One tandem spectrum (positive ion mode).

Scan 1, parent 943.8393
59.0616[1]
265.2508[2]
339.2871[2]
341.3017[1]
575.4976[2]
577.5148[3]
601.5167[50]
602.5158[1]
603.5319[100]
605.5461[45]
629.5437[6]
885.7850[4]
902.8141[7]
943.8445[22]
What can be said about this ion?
Ion formula C59H111N2O6+; adduct and structure open. Another ion of the same compound would help confirm this. (p = 0.95). tR 10.7 min.
Peak formulas, by exact mass: 943.8445: C59H111N2O6+ precursor; 902.8141: C57H108NO6+ (C2H3N lost); 885.7850: C57H105O6+ (C2H6N2 lost); 629.5437: C36H73N2O6+

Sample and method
Run type: pooled QC
Study: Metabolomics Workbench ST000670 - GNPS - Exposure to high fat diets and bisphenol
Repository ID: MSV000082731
